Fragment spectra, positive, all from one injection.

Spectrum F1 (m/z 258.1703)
strong (>30%): 177.1275 [C12H17O+ (CH7NO3 lost)] 205.1226 [C13H17O2+ (2 H2O + NH3 lost)] 223.1331 [C13H19O3+ (H2O + NH3 lost)] 241.1436 [C13H21O4+ (NH3 lost)]
medium (5-30%): 85.0649 91.0543 [C7H7+] 95.0856 [C7H11+] 97.0649 99.0441 101.0598 107.0856 [C8H11+] 109.0649 [C7H9O+] 121.1013 127.0754 129.0547 135.1169 [C10H15+] 139.1118 145.1013 [C11H13+] 159.1169 [C12H15+ (CH9NO4 lost)] 163.1119 [C11H15O+ (C2H9NO3 lost)] 165.0911 181.1225 183.1017 187.1118 [C13H15O+ (H9NO3 lost)] 195.1382 [C12H19O2+ (CH5NO2 lost)]
weak (<5%): 81.0701 [C6H9+] 93.0700 [C7H9+] 119.0856 [C9H11+]
-> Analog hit: Isolactarorufin | CC1(C)CC2C(C1)C(C)(O)C13CC1(COC3=O)C2O | [M+NH4]+ | delta -26.0157 | -C2H2. Likely C13H20O4, observed as [M+NH4]+. The scaffold is a hypothesis. Observed at 355 s.

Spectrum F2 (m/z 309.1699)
strong (>30%): 81.0701 [C6H9+] 85.0650 [C5H9O+] 93.0700 [C7H9+] 95.0492 [C6H7O+] 95.0856 [C7H11+] 99.0441 [C5H7O2+] 107.0856 [C8H11+] 109.0649 [C7H9O+] 111.0805 [C7H11O+] 119.0857 [C9H11+] 121.0650 [C8H9O+] 123.0805 125.0599 127.0755 [C7H11O2+] 135.0805 139.0755 [C8H11O2+] 145.1014 [C11H13+] 149.0963 151.0755 [C9H11O2+] 165.0912 173.0963 [C12H13O+] 175.1118 [C12H15O+] 181.0862 [C10H13O3+] 191.1068 [C12H15O2+] 231.1380 [C15H19O2+ (C2H6O3 lost)] 273.1490 [C17H21O3+ (2 H2O lost)] 291.1596 [C17H23O4+ (H2O lost)] 309.1692 [C17H25O5+ (precursor)]
-> Composition C17H25O5+; not identified further. Observed at 356 s.

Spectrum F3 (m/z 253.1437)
strong (>30%): 95.0492 [C6H7O+] 95.0856 [C7H11+] 99.0441 [C5H7O2+] 107.0856 [C8H11+] 109.0649 [C7H9O+] 125.0962 133.1012 135.0805 137.0962 [C9H13O+] 147.1169 [C11H15+] 153.0911 [C9H13O2+] 157.1014 159.0806 [C11H11O+ (C3H10O3 lost)] 167.1068 175.1119 [C12H15O+ (C2H6O3 lost)] 177.0911 [C11H13O2+ (C3H8O2 lost)] 189.1275 [C13H17O+ (CH2O2 + H2O lost)] 193.1225 [C12H17O2+ (C2H4O2 lost)] 199.1118 [C14H15O+ (3 H2O lost)] 217.1227 [C14H17O2+ (2 H2O lost)] 235.1332 [C14H19O3+ (H2O lost)]
medium (5-30%): 93.0700 [C7H9+] 105.0699 [C8H9+] 119.0856 [C9H11+] 123.0805 159.1169 [C12H15+ (C2H6O4 lost)] 171.1170 [C13H15+ (CH6O4 lost)] 253.1439 [C14H21O4+ (precursor)]
-> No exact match. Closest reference: artemisinin, CC1CCC2C(C)C(=O)OC3OC4(C)CCC1C32OO4 ([M+H-H2O]+ 265.1434), shifted by -12.0000 (-C). That gives C14H21O4+. The link is tentative. Observed at 356 s.

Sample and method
Source given for the study: environmental samples
Acquired on: Q Exactive
Study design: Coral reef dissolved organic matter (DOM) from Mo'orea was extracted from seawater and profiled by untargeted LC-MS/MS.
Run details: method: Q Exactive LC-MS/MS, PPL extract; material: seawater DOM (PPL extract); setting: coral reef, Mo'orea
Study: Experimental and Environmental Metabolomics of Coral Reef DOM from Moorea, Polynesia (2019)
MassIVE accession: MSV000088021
